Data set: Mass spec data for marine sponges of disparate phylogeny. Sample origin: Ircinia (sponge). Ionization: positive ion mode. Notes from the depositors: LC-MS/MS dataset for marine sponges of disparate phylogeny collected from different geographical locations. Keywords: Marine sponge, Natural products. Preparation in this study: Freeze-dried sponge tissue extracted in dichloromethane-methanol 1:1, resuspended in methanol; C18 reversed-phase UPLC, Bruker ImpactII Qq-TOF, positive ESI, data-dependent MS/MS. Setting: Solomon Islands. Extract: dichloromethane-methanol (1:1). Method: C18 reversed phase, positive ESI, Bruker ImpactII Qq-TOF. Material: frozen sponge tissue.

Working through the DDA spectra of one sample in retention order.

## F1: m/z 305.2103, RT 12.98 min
m=273.184;h=100(C18H25O2+ loss of CH4O) m=245.190;h=47(C17H25O+ loss of C2H4O2) m=161.132;h=44(C12H17+) m=119.085;h=18(C9H11+) m=305.212;h=17(C19H29O3+ (precursor)) m=274.188;h=16
m=231.174;h=15(C16H23O+ loss of C3H6O2) m=287.201;h=13(C19H27O2+ loss of H2O) m=133.101;h=13(C10H13+) m=105.069;h=11(C8H9+) m=147.116;h=11(C11H15+) m=107.085;h=11(C8H11+)
m=203.179;h=10(C15H23+) m=149.132;h=9(C11H17+) m=227.180;h=9(C17H23+ loss of C2H6O3) m=246.193;h=8 m=175.148;h=8(C13H19+) m=217.158;h=7(C15H21O+ loss of C4H8O2)
m=163.148;h=7(C12H19+) m=203.143;h=7(C14H19O+) m=217.194;h=7(C16H25+ loss of C3H4O3) m=189.126;h=6(C13H17O+) m=191.106;h=6(C12H15O2+) m=175.111;h=6(C12H15O+)
m=143.085;h=6(C11H11+) m=162.136;h=6 m=163.075;h=6(C10H11O2+) m=91.054;h=6(C7H7+) m=121.101;h=6(C9H13+) m=244.145;h=6
m=161.096;h=6(C11H13O+) m=151.075;h=5(C9H11O2+) m=135.080;h=5(C9H11O+) m=171.117;h=5 m=135.117;h=5(C10H15+) m=213.163;h=5(C16H21+ loss of C3H8O3)
Assignment: Composition C19H29O3+; not identified further.

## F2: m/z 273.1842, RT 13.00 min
m=273.184;h=100(C18H25O2+ (precursor)) m=245.190;h=36(C17H25O+ loss of CO) m=161.132;h=25(C12H17+) m=133.100;h=15(C10H13+) m=119.085;h=14(C9H11+) m=231.173;h=11(C16H23O+ loss of C2H2O)
m=105.070;h=11(C8H9+) m=147.116;h=10(C11H15+) m=229.121;h=9(C15H17O2+ loss of C3H8) m=244.144;h=9(C16H20O2+•) m=151.075;h=7(C9H11O2+) m=171.116;h=7(C13H15+)
m=217.121;h=7(C14H17O2+ loss of C4H8) m=203.142;h=6(C14H19O+ loss of C4H6O) m=175.148;h=6(C13H19+ loss of C5H6O2) m=231.137;h=6(C15H19O2+ loss of C3H6) m=187.112;h=6(C13H15O+ loss of C5H10O) m=215.106;h=6(C14H15O2+ loss of C4H10)
m=91.053;h=5(C7H7+) m=246.193;h=5 m=255.174;h=5(C18H23O+ loss of H2O) m=107.085;h=5(C8H11+) m=203.106;h=5(C13H15O2+ loss of C5H10) m=95.085;h=5(C7H11+)
m=109.101;h=5(C8H13+)
Assignment: Composition C18H25O2+; not identified further.

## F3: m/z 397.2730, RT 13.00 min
m=123.044;h=100(C7H7O2+) m=397.273;h=66(C26H37O3+ (precursor)) m=201.164;h=19(C15H21+) m=177.091;h=18(C11H13O2+) m=163.075;h=16(C10H11O2+) m=379.263;h=15(C26H35O2+ loss of H2O)
m=95.085;h=9(C7H11+) m=261.149;h=9 m=121.101;h=9(C9H13+) m=107.085;h=9(C8H11+) m=109.101;h=9(C8H13+) m=219.101;h=9
m=161.059;h=9(C10H9O2+) m=149.059;h=7(C9H9O2+) m=81.070;h=7(C6H9+) m=124.047;h=7 m=175.074;h=7(C11H11O2+) m=135.116;h=7(C10H15+)
m=93.070;h=7(C7H9+) m=177.163;h=7(C13H21+) m=201.090;h=6(C13H13O2+) m=149.131;h=6(C11H17+) m=163.148;h=5 m=147.116;h=5(C11H15+)
m=137.059;h=4(C8H9O2+) m=105.070;h=4(C8H9+) m=119.085;h=4(C9H11+) m=97.064;h=4 m=123.117;h=4(C9H15+) m=380.266;h=4
m=145.100;h=3(C11H13+) m=133.101;h=3(C10H13+) m=191.107;h=3 m=189.091;h=3(C12H13O2+) m=79.054;h=3(C6H7+) m=381.278;h=3
Assignment: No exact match. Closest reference: a known compound, CC(C)=CCCC(C)=CCCC(C)=CCC=C(C)CCc1cc(O)cc(O)c1O ([M+H]+ 399.2894), shifted by -2.0157 (-H2). Likely C26H36O3, observed as [M+H]+. The scaffold is a hypothesis.

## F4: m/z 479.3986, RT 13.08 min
m=479.400;h=100(C32H51N2O+ (precursor)) m=231.149;h=19(C14H19N2O+) m=257.201;h=18(C17H25N2+) m=274.204;h=17(C17H26N2O+•) m=245.165;h=16(C15H21N2O+) m=259.181;h=12(C16H23N2O+)
m=477.384;h=12 m=167.045;h=9 m=219.149;h=8(C13H19N2O+) m=220.156;h=7(C13H20N2O+•) m=273.196;h=7(C17H25N2O+) m=160.076;h=6(C10H10NO+)
m=81.070;h=6(C6H9+) m=436.206;h=5 m=95.086;h=5(C7H11+) m=122.059;h=5(C7H8NO+) m=149.070;h=5(C8H9N2O+) m=109.101;h=4(C8H13+)
Assignment: Best formula C32H50N2O as [M+H]+; not identified further.

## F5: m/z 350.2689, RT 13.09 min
m=273.185;h=100(C18H25O2+ loss of C3H11NO) m=161.132;h=38(C12H17+) m=245.190;h=32(C17H25O+) m=305.211;h=31(C19H29O3+ loss of C2H7N) m=274.188;h=23 m=133.101;h=11(C10H13+)
m=149.132;h=11(C11H17+) m=227.179;h=10 m=163.147;h=9(C12H19+) m=203.179;h=9(C15H23+) m=109.101;h=9(C8H13+) m=119.085;h=9(C9H11+)
m=107.085;h=9(C8H11+) m=191.106;h=8(C12H15O2+) m=287.200;h=8(C19H27O2+ loss of C2H9NO) m=231.173;h=8(C16H23O+) m=163.075;h=8(C10H11O2+) m=306.214;h=8
m=203.143;h=8(C14H19O+) m=246.193;h=7 m=175.148;h=7(C13H19+) m=147.116;h=7(C11H15+) m=223.132;h=7(C13H19O3+) m=162.135;h=6
m=171.117;h=6(C13H15+) m=244.145;h=5 m=105.070;h=5(C8H9+) m=185.132;h=5(C14H17+) m=135.080;h=5(C9H11O+) m=217.158;h=5(C15H21O+)
m=217.195;h=5(C16H25+) m=189.127;h=5(C13H17O+) m=157.100;h=4(C12H13+) m=81.070;h=4(C6H9+) m=291.196;h=4(C18H27O3+ loss of C3H9N) m=199.148;h=4
Assignment: Composition C21H36NO3+; not identified further.

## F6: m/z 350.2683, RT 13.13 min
m=273.185;h=100(C18H25O2+ loss of C3H11NO) m=161.132;h=45(C12H17+) m=245.190;h=35(C17H25O+) m=305.211;h=31(C19H29O3+ loss of C2H7N) m=274.189;h=18 m=287.200;h=11(C19H27O2+ loss of C2H9NO)
m=133.101;h=11(C10H13+) m=227.179;h=10 m=149.133;h=10(C11H17+) m=203.179;h=10(C15H23+) m=107.085;h=10(C8H11+) m=119.085;h=9(C9H11+)
m=109.101;h=8(C8H13+) m=191.106;h=8(C12H15O2+) m=163.148;h=8(C12H19+) m=231.174;h=8(C16H23O+) m=163.075;h=8(C10H11O2+) m=105.069;h=7(C8H9+)
m=217.158;h=7(C15H21O+) m=147.117;h=6(C11H15+) m=162.135;h=6 m=171.116;h=6(C13H15+) m=306.214;h=6 m=185.132;h=6(C14H17+)
m=189.126;h=6(C13H17O+) m=157.100;h=6(C12H13+) m=203.142;h=6(C14H19O+) m=175.148;h=6(C13H19+) m=246.193;h=6 m=217.194;h=6(C16H25+)
m=135.080;h=5(C9H11O+) m=244.145;h=5 m=223.133;h=5(C13H19O3+) m=121.101;h=5(C9H13+) m=213.163;h=5 m=175.112;h=4(C12H15O+)
Assignment: Composition C21H36NO3+; not identified further.

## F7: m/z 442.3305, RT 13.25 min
m=185.059;h=100(C12H9O2+) m=217.085;h=48(C13H13O3+) m=442.331;h=42(C28H44NO3+ (precursor)) m=325.289;h=30(C24H37+) m=393.279;h=23(C27H37O2+ loss of CH7NO) m=425.305;h=23(C28H41O3+ loss of NH3)
m=174.091;h=17(C11H12NO+) m=164.016;h=14 m=113.023;h=13(C5H5O3+) m=186.063;h=12 m=382.310;h=12(C26H40NO+ loss of C2H4O2) m=339.268;h=11(C24H35O+)
m=326.292;h=9 m=85.029;h=8(C4H5O2+) m=109.101;h=8(C8H13+) m=157.064;h=8(C11H9O+) m=105.070;h=7(C8H9+) m=218.089;h=7
m=394.282;h=7 m=95.085;h=7(C7H11+) m=426.307;h=7 m=231.101;h=6(C14H15O3+) m=81.070;h=5(C6H9+) m=199.075;h=5(C13H11O2+)
m=171.116;h=5(C13H15+) m=424.320;h=4(C28H42NO2+ loss of H2O) m=253.122;h=4 m=383.314;h=4 m=145.101;h=4(C11H13+) m=422.250;h=4
m=225.090;h=4(C15H13O2+) m=107.085;h=4(C8H11+) m=119.086;h=4 m=157.101;h=4 m=129.070;h=3 m=159.079;h=3
Assignment: Composition C28H44NO3+; not identified further.

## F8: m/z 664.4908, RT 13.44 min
m=184.073;h=100(C5H15NO4P+) m=664.492;h=30(C35H71NO8P+ (precursor)) m=185.076;h=5 m=86.096;h=3 m=124.999;h=3 m=662.492;h=2
m=104.107;h=1
Assignment: phosphatidylcholine; PC 27:0; C35H70NO8P; [M+H]+.

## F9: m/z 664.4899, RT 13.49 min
m=184.073;h=100(C5H15NO4P+) m=664.492;h=28(C35H71NO8P+ (precursor)) m=185.076;h=6 m=125.000;h=4 m=86.096;h=3 m=662.493;h=1
m=104.107;h=1
Assignment: Level 3: PC 27:0 | C35H70NO8P | [M+H]+. Sum composition; the individual chains are not resolved.

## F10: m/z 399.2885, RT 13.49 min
m=123.044;h=100(C7H7O2+) m=399.290;h=23(C26H39O3+ (precursor)) m=381.279;h=22(C26H37O2+ loss of H2O) m=95.085;h=17(C7H11+) m=109.101;h=16(C8H13+) m=81.070;h=13(C6H9+)
m=135.044;h=11(C8H7O2+) m=163.076;h=11(C10H11O2+) m=107.085;h=8(C8H11+) m=123.116;h=8(C9H15+) m=135.116;h=8(C10H15+) m=124.048;h=8
m=137.132;h=7(C10H17+) m=121.101;h=7(C9H13+) m=149.132;h=7(C11H17+) m=138.055;h=7 m=161.059;h=7(C10H9O2+) m=175.075;h=6(C11H11O2+)
m=382.283;h=6 m=149.059;h=6(C9H9O2+) m=107.049;h=6(C7H7O+) m=229.122;h=6(C15H17O2+) m=247.132;h=5(C15H19O3+) m=105.069;h=5(C8H9+)
m=119.085;h=5(C9H11+) m=163.148;h=4(C12H19+) m=137.058;h=4 m=111.117;h=4(C8H15+) m=299.201;h=4 m=257.153;h=4(C17H21O2+)
m=147.044;h=4 m=69.070;h=4 m=231.136;h=4 m=271.170;h=4 m=217.122;h=4 m=83.086;h=3
Assignment: C26H39O3+; most likely C26H38O3 as [M+H]+. No structure assigned.
Possible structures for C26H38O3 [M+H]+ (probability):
CC(C)=CCCC(C)=CCCC(C)=CCC=C(C)CCc1cc(O)cc(O)c1O (0.17)
not listed (0.83)

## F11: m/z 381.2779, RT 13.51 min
m=381.278;h=100(C26H37O2+ (precursor)) m=123.044;h=65(C7H7O2+) m=122.060;h=62 m=95.085;h=25(C7H11+) m=109.101;h=22(C8H13+) m=163.075;h=18(C10H11O2+)
m=81.070;h=18(C6H9+) m=123.117;h=16(C9H15+) m=161.060;h=15(C10H9O2+) m=189.090;h=12(C12H13O2+) m=107.085;h=12(C8H11+) m=175.075;h=12(C11H11O2+)
m=121.101;h=12(C9H13+) m=149.132;h=11(C11H17+) m=135.116;h=11(C10H15+) m=149.059;h=10(C9H9O2+) m=203.178;h=10(C15H23+) m=177.091;h=10(C11H13O2+)
m=93.069;h=9(C7H9+) m=137.132;h=9(C10H17+) m=137.059;h=8(C8H9O2+) m=119.085;h=8(C9H11+) m=162.091;h=8 m=105.069;h=8(C8H9+)
m=133.101;h=8(C10H13+) m=257.152;h=7(C17H21O2+) m=229.122;h=7(C15H17O2+) m=163.147;h=7(C12H19+) m=151.075;h=6(C9H11O2+) m=187.075;h=6(C12H11O2+)
m=231.138;h=6(C15H19O2+) m=147.116;h=6(C11H15+) m=189.163;h=5(C14H21+) m=161.132;h=5(C12H17+) m=201.091;h=5(C13H13O2+) m=215.105;h=5
Assignment: Composition C26H37O2+; not identified further. Class: Prenol lipids.

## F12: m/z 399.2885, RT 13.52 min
m=123.044;h=100(C7H7O2+) m=381.279;h=22(C26H37O2+ loss of H2O) m=399.289;h=20(C26H39O3+ (precursor)) m=95.085;h=16(C7H11+) m=109.101;h=15(C8H13+) m=81.070;h=11(C6H9+)
m=163.075;h=9(C10H11O2+) m=123.116;h=9(C9H15+) m=135.044;h=9(C8H7O2+) m=107.085;h=8(C8H11+) m=161.060;h=8(C10H9O2+) m=149.131;h=7(C11H17+)
m=382.284;h=7 m=124.048;h=7 m=121.100;h=7(C9H13+) m=229.122;h=7(C15H17O2+) m=135.117;h=7(C10H15+) m=175.074;h=7(C11H11O2+)
m=257.152;h=7(C17H21O2+) m=149.060;h=6(C9H9O2+) m=247.132;h=6(C15H19O3+) m=93.070;h=6(C7H9+) m=243.137;h=5(C16H19O2+) m=137.132;h=5(C10H17+)
m=397.272;h=5 m=147.044;h=5(C9H7O2+) m=133.101;h=4(C10H13+) m=119.085;h=4 m=97.101;h=4 m=111.117;h=4
m=138.055;h=4 m=299.201;h=4
Assignment: C26H39O3+; most likely C26H38O3 as [M+H]+. No structure assigned.
Possible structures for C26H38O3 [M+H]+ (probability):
CC(C)=CCCC(C)=CCCC(C)=CCC=C(C)CCc1cc(O)cc(O)c1O (0.17)
not listed (0.83)
